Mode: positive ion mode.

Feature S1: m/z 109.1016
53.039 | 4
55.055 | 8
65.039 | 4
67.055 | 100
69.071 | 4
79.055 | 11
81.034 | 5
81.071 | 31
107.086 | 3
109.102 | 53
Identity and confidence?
Ion formula C8H13+; adduct and structure open. Confidence 1.00. CE 27.5.
Fragment ions: 109.102 C8H13+ precursor | 81.071 C6H9+ (C2H4 lost) | 79.055 C6H7+ (C2H6 lost) | 67.055 C5H7+ (C3H6 lost) | 65.039 C5H5+ (C3H8 lost) | 55.055 C4H7+ (C4H6 lost) | 53.039 C4H5+ (C4H8 lost)

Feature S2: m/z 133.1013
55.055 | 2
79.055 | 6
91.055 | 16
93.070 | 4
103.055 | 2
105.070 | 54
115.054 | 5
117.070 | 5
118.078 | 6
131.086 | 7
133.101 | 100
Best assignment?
Ion formula C10H13+; adduct and structure open. Class: Benzene and substituted derivatives. Confidence 1.00. CE 27.5.
Fragment ions: 133.101 C10H13+ precursor | 118.078 C9H10+• | 117.070 C9H9+ (CH4 lost) | 105.070 C8H9+ (C2H4 lost) | 103.055 C8H7+ (C2H6 lost) | 93.070 C7H9+ (C3H4 lost) | 91.055 C7H7+ (C3H6 lost) | 79.055 C6H7+ (C4H6 lost)

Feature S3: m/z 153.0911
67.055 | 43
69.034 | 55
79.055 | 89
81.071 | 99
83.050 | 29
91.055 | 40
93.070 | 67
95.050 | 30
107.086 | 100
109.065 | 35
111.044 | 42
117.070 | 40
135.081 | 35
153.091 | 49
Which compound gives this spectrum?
Ion formula C9H13O2+; adduct and structure open. Confidence 1.00. CE 27.5.
Fragment ions: 153.091 C9H13O2+ precursor | 135.081 C9H11O+ (H2O lost) | 117.070 C9H9+ (2 H2O lost) | 111.044 C6H7O2+ (C3H6 lost) | 109.065 C7H9O+ (C2H4O lost) | 107.086 C8H11+ (CH2O2 lost) | 95.050 C6H7O+ (C3H6O lost) | 93.070 C7H9+ (C2H4O2 lost) | 91.055 C7H7+ (C2H6O2 lost) | 83.050 C5H7O+ (C4H6O lost) | 81.071 C6H9+ (C3H4O2 lost) | 79.055 C6H7+ (C3H6O2 lost) | 69.034 C4H5O+ (C5H8O lost) | 67.055 C5H7+ (C4H6O2 lost)

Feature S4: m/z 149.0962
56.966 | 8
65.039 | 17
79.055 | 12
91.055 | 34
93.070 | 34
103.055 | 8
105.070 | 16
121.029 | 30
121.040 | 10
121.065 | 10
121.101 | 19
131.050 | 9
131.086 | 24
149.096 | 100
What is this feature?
Ion formula C10H13O+; adduct and structure open. Confidence 1.00. CE 27.5.
Fragment ions: 149.096 C10H13O+ precursor | 131.086 C10H11+ (H2O lost) | 121.101 C9H13+ (CO lost) | 121.065 C8H9O+ (C2H4 lost) | 105.070 C8H9+ (C2H4O lost) | 103.055 C8H7+ (C2H6O lost) | 93.070 C7H9+ (C3H4O lost) | 91.055 C7H7+ (C3H6O lost) | 79.055 C6H7+ (C4H6O lost) | 65.039 C5H5+ (C5H8O lost)

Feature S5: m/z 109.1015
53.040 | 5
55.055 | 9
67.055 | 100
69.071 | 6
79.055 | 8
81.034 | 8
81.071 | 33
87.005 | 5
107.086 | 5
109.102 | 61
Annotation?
Ion formula C8H13+; adduct and structure open. Confidence 1.00. CE 27.5.
Fragment ions: 109.102 C8H13+ precursor | 81.071 C6H9+ (C2H4 lost) | 79.055 C6H7+ (C2H6 lost) | 69.071 C5H9+ (C3H4 lost) | 67.055 C5H7+ (C3H6 lost) | 55.055 C4H7+ (C4H6 lost) | 53.040 C4H5+ (C4H8 lost)

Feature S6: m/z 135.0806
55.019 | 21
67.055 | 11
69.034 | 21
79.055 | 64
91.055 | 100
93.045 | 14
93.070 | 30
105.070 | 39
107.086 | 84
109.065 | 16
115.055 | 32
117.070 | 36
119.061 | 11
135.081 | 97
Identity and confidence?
Ion formula C9H11O+; adduct and structure open. Confidence 1.00. CE 27.5.
Fragment ions: 135.081 C9H11O+ precursor | 117.070 C9H9+ (H2O lost) | 109.065 C7H9O+ (C2H2 lost) | 107.086 C8H11+ (CO lost) | 105.070 C8H9+ (CH2O lost) | 93.070 C7H9+ (C2H2O lost) | 91.055 C7H7+ (C2H4O lost) | 79.055 C6H7+ (C3H4O lost) | 69.034 C4H5O+ (C5H6 lost) | 67.055 C5H7+ (C4H4O lost) | 55.019 C3H3O+ (C6H8 lost)

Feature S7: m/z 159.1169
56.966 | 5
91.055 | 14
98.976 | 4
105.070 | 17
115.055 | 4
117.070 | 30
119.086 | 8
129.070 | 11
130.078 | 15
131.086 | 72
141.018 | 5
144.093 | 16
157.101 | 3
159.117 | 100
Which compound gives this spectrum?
Ion formula C12H15+; adduct and structure open. Confidence 1.00. CE 27.5.
Fragment ions: 159.117 C12H15+ precursor | 144.093 C11H12+• | 131.086 C10H11+ (C2H4 lost) | 130.078 C10H10+• | 129.070 C10H9+ (C2H6 lost) | 119.086 C9H11+ (C3H4 lost) | 117.070 C9H9+ (C3H6 lost) | 115.055 C9H7+ (C3H8 lost) | 105.070 C8H9+ (C4H6 lost) | 91.055 C7H7+ (C5H8 lost)

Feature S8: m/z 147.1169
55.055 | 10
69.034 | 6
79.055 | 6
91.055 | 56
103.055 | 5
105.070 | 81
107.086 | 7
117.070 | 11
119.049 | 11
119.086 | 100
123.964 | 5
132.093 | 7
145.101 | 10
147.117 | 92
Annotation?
Ion formula C11H15+; adduct and structure open. Confidence 1.00. CE 27.5.
Fragment ions: 147.117 C11H15+ precursor | 119.086 C9H11+ (C2H4 lost) | 117.070 C9H9+ (C2H6 lost) | 107.086 C8H11+ (C3H4 lost) | 105.070 C8H9+ (C3H6 lost) | 103.055 C8H7+ (C3H8 lost) | 91.055 C7H7+ (C4H8 lost) | 79.055 C6H7+ (C5H8 lost) | 55.055 C4H7+ (C7H8 lost)

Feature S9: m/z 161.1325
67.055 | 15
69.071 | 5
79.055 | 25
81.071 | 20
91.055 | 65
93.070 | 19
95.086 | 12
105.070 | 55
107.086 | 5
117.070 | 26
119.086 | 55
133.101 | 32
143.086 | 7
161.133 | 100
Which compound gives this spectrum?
Ion formula C12H17+; adduct and structure open. Confidence 0.99. CE 27.5.
Fragment ions: 161.133 C12H17+ precursor | 133.101 C10H13+ (C2H4 lost) | 119.086 C9H11+ (C3H6 lost) | 117.070 C9H9+ (C3H8 lost) | 107.086 C8H11+ (C4H6 lost) | 105.070 C8H9+ (C4H8 lost) | 95.086 C7H11+ (C5H6 lost) | 93.070 C7H9+ (C5H8 lost) | 91.055 C7H7+ (C5H10 lost) | 81.071 C6H9+ (C6H8 lost) | 79.055 C6H7+ (C6H10 lost) | 69.071 C5H9+ (C7H8 lost) | 67.055 C5H7+ (C7H10 lost)

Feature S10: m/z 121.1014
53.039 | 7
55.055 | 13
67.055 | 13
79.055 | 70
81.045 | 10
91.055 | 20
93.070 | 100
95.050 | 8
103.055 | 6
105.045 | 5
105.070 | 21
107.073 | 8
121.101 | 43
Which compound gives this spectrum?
Ion formula C9H13+; adduct and structure open. Confidence 1.00. CE 27.5.
Chance of each structure for C9H14O [M+H-H2O]+: cyclonona-2,6-dien-1-ol, OC1C=CCCC=CCC1: 6% | nona-3,5,7-trien-2-ol, CC=CC=CC=CC(C)O: 3% | none of these: 91%
Fragment ions: 121.101 C9H13+ precursor | 105.070 C8H9+ (CH4 lost) | 93.070 C7H9+ (C2H4 lost) | 91.055 C7H7+ (C2H6 lost) | 79.055 C6H7+ (C3H6 lost) | 67.055 C5H7+ (C4H6 lost) | 55.055 C4H7+ (C5H6 lost) | 53.039 C4H5+ (C5H8 lost)

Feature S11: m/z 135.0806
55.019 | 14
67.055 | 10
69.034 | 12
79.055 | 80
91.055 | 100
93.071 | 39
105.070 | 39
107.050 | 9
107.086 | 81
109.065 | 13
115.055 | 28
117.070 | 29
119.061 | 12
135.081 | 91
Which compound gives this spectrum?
Ion formula C9H11O+; adduct and structure open. Confidence 1.00. CE 27.5.
Fragment ions: 135.081 C9H11O+ precursor | 117.070 C9H9+ (H2O lost) | 109.065 C7H9O+ (C2H2 lost) | 107.086 C8H11+ (CO lost) | 107.050 C7H7O+ (C2H4 lost) | 105.070 C8H9+ (CH2O lost) | 93.071 C7H9+ (C2H2O lost) | 91.055 C7H7+ (C2H4O lost) | 79.055 C6H7+ (C3H4O lost) | 69.034 C4H5O+ (C5H6 lost) | 67.055 C5H7+ (C4H4O lost) | 55.019 C3H3O+ (C6H8 lost)

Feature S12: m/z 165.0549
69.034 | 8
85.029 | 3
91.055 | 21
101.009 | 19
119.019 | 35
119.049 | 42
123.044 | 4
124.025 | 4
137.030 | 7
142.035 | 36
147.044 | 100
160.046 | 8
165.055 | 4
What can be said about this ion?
Ion formula C9H9O3+; adduct and structure open. Class: Cinnamic acids and derivatives. Confidence 1.00. CE 27.5.
Fragment ions: 165.055 C9H9O3+ precursor | 147.044 C9H7O2+ (H2O lost) | 119.049 C8H7O+ (CH2O2 lost) | 91.055 C7H7+ (C2H2O3 lost) | 69.034 C4H5O+ (C5H4O2 lost)

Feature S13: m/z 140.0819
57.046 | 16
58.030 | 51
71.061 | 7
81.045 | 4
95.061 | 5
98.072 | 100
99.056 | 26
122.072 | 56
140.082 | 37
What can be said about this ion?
C6H10N3O+; most likely C6H9N3O as [M+H]+. No structure assigned. Confidence 0.99. CE 27.5.
Chance of each structure for C6H9N3O [M+H]+: N-(1-methylpyrazol-4-yl)acetamide, CC(=O)Nc1cnn(C)c1: 7% | N-(2-methyl-1H-imidazol-5-yl)acetamide, CC(=O)Nc1cnc(C)[nH]1: 6% | none of these: 87%
Fragment ions: 140.082 C6H10N3O+ precursor | 122.072 C6H8N3+ (H2O lost) | 99.056 C4H7N2O+ (C2H3N lost) | 98.072 C4H8N3+ (C2H2O lost) | 95.061 C5H7N2+ (CH3NO lost) | 81.045 C4H5N2+ (C2H5NO lost) | 71.061 C3H7N2+ (C3H3NO lost) | 58.030 C2H4NO+ (C4H6N2 lost) | 57.046 C2H5N2+ (C4H5NO lost)

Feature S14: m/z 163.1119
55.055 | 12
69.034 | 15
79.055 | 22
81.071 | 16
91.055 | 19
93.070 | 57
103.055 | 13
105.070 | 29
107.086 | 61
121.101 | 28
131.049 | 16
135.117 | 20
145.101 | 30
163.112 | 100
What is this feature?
Ion formula C11H15O+; adduct and structure open. Confidence 1.00. CE 27.5.
Fragment ions: 163.112 C11H15O+ precursor | 145.101 C11H13+ (H2O lost) | 135.117 C10H15+ (CO lost) | 121.101 C9H13+ (C2H2O lost) | 107.086 C8H11+ (C3H4O lost) | 105.070 C8H9+ (C3H6O lost) | 103.055 C8H7+ (C3H8O lost) | 93.070 C7H9+ (C4H6O lost) | 91.055 C7H7+ (C4H8O lost) | 81.071 C6H9+ (C5H6O lost) | 79.055 C6H7+ (C5H8O lost) | 69.034 C4H5O+ (C7H10 lost) | 55.055 C4H7+

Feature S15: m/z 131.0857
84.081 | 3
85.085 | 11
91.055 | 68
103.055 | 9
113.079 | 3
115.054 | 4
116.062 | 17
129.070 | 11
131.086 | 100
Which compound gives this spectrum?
Ion formula C10H11+; adduct and structure open. Class: Benzene and substituted derivatives. Confidence 1.00. CE 27.5.
Fragment ions: 131.086 C10H11+ precursor | 116.062 C9H8+• | 115.054 C9H7+ (CH4 lost) | 103.055 C8H7+ (C2H4 lost) | 91.055 C7H7+ (C3H4 lost)

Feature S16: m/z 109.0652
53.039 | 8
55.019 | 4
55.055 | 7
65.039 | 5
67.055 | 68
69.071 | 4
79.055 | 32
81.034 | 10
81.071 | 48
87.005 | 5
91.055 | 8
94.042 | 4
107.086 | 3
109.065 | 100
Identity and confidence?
C7H9O+; most likely C7H8O as [M+H]+. No structure assigned. Confidence 0.99. CE 27.5.
Fragment ions: 109.065 C7H9O+ precursor | 91.055 C7H7+ (H2O lost) | 81.071 C6H9+ (CO lost) | 81.034 C5H5O+ (C2H4 lost) | 79.055 C6H7+ (CH2O lost) | 67.055 C5H7+ (C2H2O lost) | 65.039 C5H5+ (C2H4O lost) | 55.055 C4H7+ (C3H2O lost) | 55.019 C3H3O+ (C4H6 lost) | 53.039 C4H5+ (C3H4O lost)

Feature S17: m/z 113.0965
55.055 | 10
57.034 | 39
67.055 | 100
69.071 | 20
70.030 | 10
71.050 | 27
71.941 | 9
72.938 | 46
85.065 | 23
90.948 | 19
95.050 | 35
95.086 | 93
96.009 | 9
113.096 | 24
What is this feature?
C7H13O+; most likely C7H12O as [M+H]+. No structure assigned. Confidence 0.91. CE 27.5.
Chance of each structure for C7H12O [M+H]+: 4-Heptenal, CCC=CCCC=O: 14% | 2-methylcyclohexanone, CC1CCCCC1=O: 14% | none of these: 72%
Fragment ions: 113.096 C7H13O+ precursor | 95.086 C7H11+ (H2O lost) | 85.065 C5H9O+ (C2H4 lost) | 71.050 C4H7O+ (C3H6 lost) | 69.071 C5H9+ (C2H4O lost) | 67.055 C5H7+ (C2H6O lost) | 57.034 C3H5O+ (C4H8 lost) | 55.055 C4H7+ (C3H6O lost)

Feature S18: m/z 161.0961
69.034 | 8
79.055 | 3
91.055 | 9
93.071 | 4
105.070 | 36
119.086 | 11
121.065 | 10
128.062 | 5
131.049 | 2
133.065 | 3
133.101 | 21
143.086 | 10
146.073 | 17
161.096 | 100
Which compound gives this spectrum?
Ion formula C11H13O+; adduct and structure open. Confidence 1.00. CE 27.5.
Chance of each structure: 2,8-dimethyl-3,4-dihydro-2H-chromen-4-ol, Cc1cccc2c1OC(C)CC2O as [M+H-H2O]+: 4% | 2,6-dimethyl-2H-chromene, Cc1ccc2c(c1)C=CC(C)O2 as [M+H]+: 3% | 2,7-dimethyl-2H-chromene, Cc1ccc2c(c1)OC(C)C=C2 as [M+H]+: 3% | Cc1ccc2c(c1)C(O)C(C)CO2 as [M+H-H2O]+ (in silico): 3% | none of these: 87%
Fragment ions: 161.096 C11H13O+ precursor | 146.073 C10H10O+• | 143.086 C11H11+ (H2O lost) | 133.101 C10H13+ (CO lost) | 133.065 C9H9O+ (C2H4 lost) | 131.049 C9H7O+ (C2H6 lost) | 128.062 C10H8+• | 121.065 C8H9O+ (C3H4 lost) | 119.086 C9H11+ (C2H2O lost) | 105.070 C8H9+ (C3H4O lost) | 93.071 C7H9+ (C4H4O lost) | 91.055 C7H7+ (C4H6O lost) | 79.055 C6H7+ (C5H6O lost) | 69.034 C4H5O+ (C7H8 lost)

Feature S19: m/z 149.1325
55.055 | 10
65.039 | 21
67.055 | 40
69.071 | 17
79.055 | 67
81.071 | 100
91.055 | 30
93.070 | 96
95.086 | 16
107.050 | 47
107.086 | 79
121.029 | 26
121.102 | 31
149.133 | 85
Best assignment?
Ion formula C11H17+; adduct and structure open. Confidence 1.00. CE 27.5.
Fragment ions: 149.133 C11H17+ precursor | 121.102 C9H13+ (C2H4 lost) | 107.086 C8H11+ (C3H6 lost) | 95.086 C7H11+ (C4H6 lost) | 93.070 C7H9+ (C4H8 lost) | 91.055 C7H7+ (C4H10 lost) | 81.071 C6H9+ (C5H8 lost) | 79.055 C6H7+ (C5H10 lost) | 69.071 C5H9+ (C6H8 lost) | 67.055 C5H7+ (C6H10 lost) | 65.039 C5H5+ (C6H12 lost) | 55.055 C4H7+ (C7H10 lost)

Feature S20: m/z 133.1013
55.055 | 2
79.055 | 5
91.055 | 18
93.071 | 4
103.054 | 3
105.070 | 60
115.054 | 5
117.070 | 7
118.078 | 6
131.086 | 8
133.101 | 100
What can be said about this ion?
Ion formula C10H13+; adduct and structure open. Confidence 1.00. CE 27.5.
Fragment ions: 133.101 C10H13+ precursor | 118.078 C9H10+• | 117.070 C9H9+ (CH4 lost) | 105.070 C8H9+ (C2H4 lost) | 103.054 C8H7+ (C2H6 lost) | 93.071 C7H9+ (C3H4 lost) | 91.055 C7H7+ (C3H6 lost) | 79.055 C6H7+ (C4H6 lost)

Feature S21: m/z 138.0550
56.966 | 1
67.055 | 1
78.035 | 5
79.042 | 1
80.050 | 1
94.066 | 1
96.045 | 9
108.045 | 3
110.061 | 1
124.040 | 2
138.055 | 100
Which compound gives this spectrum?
Ion formula C7H8NO2+; adduct and structure open. Class: Pyridines and derivatives. Confidence 1.00. CE 27.5.
Fragment ions: 138.055 C7H8NO2+ precursor | 124.040 C6H6NO2+ (CH2 lost) | 110.061 C6H8NO+ (CO lost) | 108.045 C6H6NO+ (CH2O lost) | 96.045 C5H6NO+ (C2H2O lost) | 94.066 C6H8N+ (CO2 lost) | 80.050 C5H6N+ (C2H2O2 lost) | 79.042 C5H5N+• | 78.035 C5H4N+ (C2H4O2 lost) | 67.055 C5H7+ (C2HNO2 lost)

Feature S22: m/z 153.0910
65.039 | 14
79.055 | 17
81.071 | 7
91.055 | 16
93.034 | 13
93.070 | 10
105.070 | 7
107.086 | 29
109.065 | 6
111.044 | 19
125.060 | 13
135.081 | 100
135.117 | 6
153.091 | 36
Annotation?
C9H13O2+; most likely C9H12O2 as [M+H]+. No structure assigned. Confidence 0.75. CE 27.5.
Fragment ions: 153.091 C9H13O2+ precursor | 135.081 C9H11O+ (H2O lost) | 125.060 C7H9O2+ (C2H4 lost) | 111.044 C6H7O2+ (C3H6 lost) | 109.065 C7H9O+ (C2H4O lost) | 107.086 C8H11+ (CH2O2 lost) | 105.070 C8H9+ (CH4O2 lost) | 93.070 C7H9+ (C2H4O2 lost) | 93.034 C6H5O+ (C3H8O lost) | 91.055 C7H7+ (C2H6O2 lost) | 81.071 C6H9+ (C3H4O2 lost) | 79.055 C6H7+ (C3H6O2 lost) | 65.039 C5H5+ (C4H8O2 lost)

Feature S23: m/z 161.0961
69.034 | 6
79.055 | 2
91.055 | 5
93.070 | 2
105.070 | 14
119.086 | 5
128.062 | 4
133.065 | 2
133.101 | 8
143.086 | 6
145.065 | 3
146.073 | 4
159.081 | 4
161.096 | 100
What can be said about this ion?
Ion formula C11H13O+; adduct and structure open. Confidence 1.00. CE 27.5.
Fragment ions: 161.096 C11H13O+ precursor | 146.073 C10H10O+• | 145.065 C10H9O+ (CH4 lost) | 143.086 C11H11+ (H2O lost) | 133.101 C10H13+ (CO lost) | 133.065 C9H9O+ (C2H4 lost) | 128.062 C10H8+• | 119.086 C9H11+ (C2H2O lost) | 105.070 C8H9+ (C3H4O lost) | 93.070 C7H9+ (C4H4O lost) | 91.055 C7H7+ (C4H6O lost) | 79.055 C6H7+ (C5H6O lost) | 69.034 C4H5O+ (C7H8 lost)

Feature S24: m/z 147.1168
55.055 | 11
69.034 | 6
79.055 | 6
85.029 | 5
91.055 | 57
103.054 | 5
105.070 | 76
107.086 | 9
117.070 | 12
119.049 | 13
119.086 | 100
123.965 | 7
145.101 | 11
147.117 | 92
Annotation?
Ion formula C11H15+; adduct and structure open. Confidence 1.00. CE 27.5.
Fragment ions: 147.117 C11H15+ precursor | 119.086 C9H11+ (C2H4 lost) | 117.070 C9H9+ (C2H6 lost) | 107.086 C8H11+ (C3H4 lost) | 105.070 C8H9+ (C3H6 lost) | 103.054 C8H7+ (C3H8 lost) | 91.055 C7H7+ (C4H8 lost) | 79.055 C6H7+ (C5H8 lost) | 55.055 C4H7+ (C7H8 lost)

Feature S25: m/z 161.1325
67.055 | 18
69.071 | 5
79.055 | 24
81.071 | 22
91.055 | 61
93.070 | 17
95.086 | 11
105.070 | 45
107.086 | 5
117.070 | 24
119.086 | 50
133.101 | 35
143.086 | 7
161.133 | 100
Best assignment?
Ion formula C12H17+; adduct and structure open. Confidence 0.99. CE 27.5.
Fragment ions: 161.133 C12H17+ precursor | 133.101 C10H13+ (C2H4 lost) | 119.086 C9H11+ (C3H6 lost) | 117.070 C9H9+ (C3H8 lost) | 107.086 C8H11+ (C4H6 lost) | 105.070 C8H9+ (C4H8 lost) | 95.086 C7H11+ (C5H6 lost) | 93.070 C7H9+ (C5H8 lost) | 91.055 C7H7+ (C5H10 lost) | 81.071 C6H9+ (C6H8 lost) | 79.055 C6H7+ (C6H10 lost) | 69.071 C5H9+ (C7H8 lost) | 67.055 C5H7+ (C7H10 lost)

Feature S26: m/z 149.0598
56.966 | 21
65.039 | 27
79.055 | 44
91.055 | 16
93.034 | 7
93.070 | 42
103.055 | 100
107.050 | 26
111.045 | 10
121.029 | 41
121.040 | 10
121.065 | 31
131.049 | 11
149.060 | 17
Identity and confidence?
Ion formula C9H9O2+; adduct and structure open. Confidence 1.00. CE 27.5.
Fragment ions: 149.060 C9H9O2+ precursor | 131.049 C9H7O+ (H2O lost) | 121.065 C8H9O+ (CO lost) | 121.029 C7H5O2+ (C2H4 lost) | 111.045 C6H7O2+ (C3H2 lost) | 107.050 C7H7O+ (C2H2O lost) | 103.055 C8H7+ (CH2O2 lost) | 93.070 C7H9+ (C2O2 lost) | 93.034 C6H5O+ (C3H4O lost) | 91.055 C7H7+ (C2H2O2 lost) | 79.055 C6H7+ (C3H2O2 lost) | 65.039 C5H5+ (C4H4O2 lost)

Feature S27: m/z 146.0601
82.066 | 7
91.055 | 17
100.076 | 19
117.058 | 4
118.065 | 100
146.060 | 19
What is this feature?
Ion formula C9H8NO+; adduct and structure open. Confidence 1.00. CE 27.5.
Fragment ions: 146.060 C9H8NO+ precursor | 118.065 C8H8N+ (CO lost) | 91.055 C7H7+ (C2HNO lost)

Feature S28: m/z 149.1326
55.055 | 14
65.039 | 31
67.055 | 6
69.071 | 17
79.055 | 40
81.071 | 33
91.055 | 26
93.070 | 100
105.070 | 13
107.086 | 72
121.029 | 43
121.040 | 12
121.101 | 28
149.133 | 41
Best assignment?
Ion formula C11H17+; adduct and structure open. Confidence 1.00. CE 27.5.
Fragment ions: 149.133 C11H17+ precursor | 121.101 C9H13+ (C2H4 lost) | 107.086 C8H11+ (C3H6 lost) | 105.070 C8H9+ (C3H8 lost) | 93.070 C7H9+ (C4H8 lost) | 91.055 C7H7+ (C4H10 lost) | 81.071 C6H9+ (C5H8 lost) | 79.055 C6H7+ (C5H10 lost) | 69.071 C5H9+ (C6H8 lost) | 67.055 C5H7+ (C6H10 lost) | 65.039 C5H5+ (C6H12 lost) | 55.055 C4H7+ (C7H10 lost)

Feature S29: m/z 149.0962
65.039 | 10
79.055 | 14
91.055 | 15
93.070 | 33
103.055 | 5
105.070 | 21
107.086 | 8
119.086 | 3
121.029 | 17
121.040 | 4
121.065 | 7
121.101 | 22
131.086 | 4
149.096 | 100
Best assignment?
Ion formula C10H13O+; adduct and structure open. Confidence 1.00. CE 27.5.
Chance of each structure for C10H12O [M+H]+: Mesitaldehyde, Cc1cc(C)c(C=O)c(C)c1: 10% | Cuminaldehyde, CC(C)c1ccc(C=O)cc1: 3% | 2,4,5-trimethylbenzaldehyde, Cc1cc(C)c(C=O)cc1C: 3% | none of these: 84%
Fragment ions: 149.096 C10H13O+ precursor | 131.086 C10H11+ (H2O lost) | 121.101 C9H13+ (CO lost) | 121.065 C8H9O+ (C2H4 lost) | 119.086 C9H11+ (CH2O lost) | 107.086 C8H11+ (C2H2O lost) | 105.070 C8H9+ (C2H4O lost) | 103.055 C8H7+ (C2H6O lost) | 93.070 C7H9+ (C3H4O lost) | 91.055 C7H7+ (C3H6O lost) | 79.055 C6H7+ (C4H6O lost) | 65.039 C5H5+ (C5H8O lost)

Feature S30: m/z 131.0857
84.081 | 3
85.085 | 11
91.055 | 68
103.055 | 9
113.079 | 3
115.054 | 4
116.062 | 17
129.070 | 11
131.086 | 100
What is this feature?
Ion formula C10H11+; adduct and structure open. Class: Benzene and substituted derivatives. Confidence 1.00. CE 27.5.
Fragment ions: 131.086 C10H11+ precursor | 116.062 C9H8+• | 115.054 C9H7+ (CH4 lost) | 103.055 C8H7+ (C2H4 lost) | 91.055 C7H7+ (C3H4 lost)

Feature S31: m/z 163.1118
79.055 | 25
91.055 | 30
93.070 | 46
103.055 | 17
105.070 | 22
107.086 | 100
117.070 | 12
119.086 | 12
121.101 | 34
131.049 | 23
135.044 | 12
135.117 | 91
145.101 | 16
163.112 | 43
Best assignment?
Ion formula C11H15O+; adduct and structure open. Confidence 1.00. CE 27.5.
Fragment ions: 163.112 C11H15O+ precursor | 145.101 C11H13+ (H2O lost) | 135.117 C10H15+ (CO lost) | 121.101 C9H13+ (C2H2O lost) | 119.086 C9H11+ (C2H4O lost) | 117.070 C9H9+ (C2H6O lost) | 107.086 C8H11+ (C3H4O lost) | 105.070 C8H9+ (C3H6O lost) | 103.055 C8H7+ (C3H8O lost) | 93.070 C7H9+ (C4H6O lost) | 91.055 C7H7+ (C4H8O lost) | 79.055 C6H7+ (C5H8O lost)

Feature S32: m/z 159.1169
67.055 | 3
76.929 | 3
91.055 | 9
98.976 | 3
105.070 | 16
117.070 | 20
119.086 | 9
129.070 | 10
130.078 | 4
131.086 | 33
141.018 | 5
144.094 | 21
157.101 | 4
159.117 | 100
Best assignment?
Ion formula C12H15+; adduct and structure open. Confidence 0.99. CE 27.5.
Fragment ions: 159.117 C12H15+ precursor | 144.094 C11H12+• | 131.086 C10H11+ (C2H4 lost) | 130.078 C10H10+• | 129.070 C10H9+ (C2H6 lost) | 119.086 C9H11+ (C3H4 lost) | 117.070 C9H9+ (C3H6 lost) | 105.070 C8H9+ (C4H6 lost) | 91.055 C7H7+ (C5H8 lost) | 67.055 C5H7+ (C7H8 lost)

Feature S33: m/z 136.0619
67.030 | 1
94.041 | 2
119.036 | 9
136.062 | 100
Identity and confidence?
Ion formula C5H6N5+; adduct and structure open. Confidence 1.00. CE 27.5.
Fragment ions: 136.062 C5H6N5+ precursor | 119.036 C5H3N4+ (NH3 lost) | 94.041 C4H4N3+ (CH2N2 lost) | 67.030 C3H3N2+ (C2H3N3 lost)

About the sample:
Species named by the depositors: Boehmeria nivea
Acquired on: Q Exactive
Project: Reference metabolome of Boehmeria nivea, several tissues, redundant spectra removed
